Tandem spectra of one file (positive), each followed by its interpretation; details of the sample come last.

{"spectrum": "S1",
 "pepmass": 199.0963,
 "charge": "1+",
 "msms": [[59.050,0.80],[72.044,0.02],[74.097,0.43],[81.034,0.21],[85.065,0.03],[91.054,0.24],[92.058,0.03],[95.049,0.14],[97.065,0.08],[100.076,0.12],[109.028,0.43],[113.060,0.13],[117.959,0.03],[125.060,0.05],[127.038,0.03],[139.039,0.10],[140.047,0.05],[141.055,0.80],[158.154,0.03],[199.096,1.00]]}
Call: Ion formula C10H15O4+; adduct and structure open. (p = 0.99). tR 6.9 min.
Peaks:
- 59.050: C3H7O+
- 81.034: C5H5O+
- 91.054: C7H7+
- 95.049: C6H7O+
- 97.065: C6H9O+
- 109.028: C6H5O2+ loss of C4H10O2
- 113.060: C6H9O2+ loss of C4H6O2
- 125.060: C7H9O2+ loss of C3H6O2
- 139.039: C7H7O3+ loss of C3H8O
- 141.055: C7H9O3+ loss of C3H6O
- 199.096: C10H15O4+ precursor

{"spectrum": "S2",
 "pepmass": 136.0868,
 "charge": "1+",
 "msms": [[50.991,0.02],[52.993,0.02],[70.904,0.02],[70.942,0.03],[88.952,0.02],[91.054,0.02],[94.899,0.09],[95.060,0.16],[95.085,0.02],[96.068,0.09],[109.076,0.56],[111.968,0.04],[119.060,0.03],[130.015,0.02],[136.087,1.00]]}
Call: Ion formula C7H10N3+; adduct and structure open. (p = 1.00). tR 8.0 min.
Peaks:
- 95.060: C5H7N2+ loss of C2H3N
- 109.076: C6H9N2+ loss of HCN
- 119.060: C7H7N2+ loss of NH3
- 136.087: C7H10N3+ precursor

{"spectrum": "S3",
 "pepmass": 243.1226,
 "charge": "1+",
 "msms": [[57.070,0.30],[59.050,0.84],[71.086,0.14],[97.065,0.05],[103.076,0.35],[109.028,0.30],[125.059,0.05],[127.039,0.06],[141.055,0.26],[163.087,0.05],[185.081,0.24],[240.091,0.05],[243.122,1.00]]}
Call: Best ion formula, uncertain: C12H19O5+. (p = 0.51). tR 6.6 min.
Peaks:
- 57.070: C4H9+
- 59.050: C3H7O+
- 71.086: C5H11+
- 97.065: C6H9O+
- 103.076: C5H11O2+
- 109.028: C6H5O2+
- 125.059: C7H9O2+
- 127.039: C6H7O3+
- 141.055: C7H9O3+
- 185.081: C9H13O4+ loss of C3H6O
- 243.122: C12H19O5+ precursor

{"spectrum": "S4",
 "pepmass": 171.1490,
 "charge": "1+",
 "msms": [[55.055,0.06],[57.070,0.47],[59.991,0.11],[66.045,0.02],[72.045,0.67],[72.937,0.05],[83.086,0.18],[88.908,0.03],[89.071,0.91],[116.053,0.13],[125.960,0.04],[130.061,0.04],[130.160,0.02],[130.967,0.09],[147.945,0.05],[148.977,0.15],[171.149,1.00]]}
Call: Likely formula C9H18N2O ([M+H]+, ion C9H19N2O+). (p = 0.91). tR 8.5 min.
Chance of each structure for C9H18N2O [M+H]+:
- 3-Cyclohexyl-1,1-dimethylurea, CN(C)C(=O)NC1CCCCC1: 43%
- something else: 57%
Peaks:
- 55.055: C4H7+
- 57.070: C4H9+
- 72.045: C3H6NO+ loss of C6H13N
- 83.086: C6H11+ loss of C3H8N2O
- 89.071: C3H9N2O+ loss of C6H10
- 171.149: C9H19N2O+ precursor

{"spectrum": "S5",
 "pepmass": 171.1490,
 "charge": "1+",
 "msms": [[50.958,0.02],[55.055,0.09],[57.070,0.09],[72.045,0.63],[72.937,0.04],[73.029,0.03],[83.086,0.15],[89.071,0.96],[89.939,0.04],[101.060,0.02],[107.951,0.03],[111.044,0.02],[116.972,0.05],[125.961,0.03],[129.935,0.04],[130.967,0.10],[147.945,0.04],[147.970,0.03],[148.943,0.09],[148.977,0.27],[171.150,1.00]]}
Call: Likely formula C9H18N2O ([M+H]+, ion C9H19N2O+). (p = 0.97). tR 7.9 min.
Chance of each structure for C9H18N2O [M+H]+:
- 3-Cyclohexyl-1,1-dimethylurea, CN(C)C(=O)NC1CCCCC1: 46%
- something else: 54%
Peaks:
- 55.055: C4H7+
- 57.070: C4H9+
- 72.045: C3H6NO+ loss of C6H13N
- 83.086: C6H11+ loss of C3H8N2O
- 89.071: C3H9N2O+ loss of C6H10
- 171.150: C9H19N2O+ precursor

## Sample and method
Species: Homo sapiens
MS platform: Q Exactive
Preparation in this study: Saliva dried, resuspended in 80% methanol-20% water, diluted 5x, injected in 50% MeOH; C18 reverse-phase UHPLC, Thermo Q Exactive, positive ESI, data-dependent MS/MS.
Material: saliva
Time: 12:00 h
Extract: 80% methanol
Project: SEED - Saliva Dataset
Accession: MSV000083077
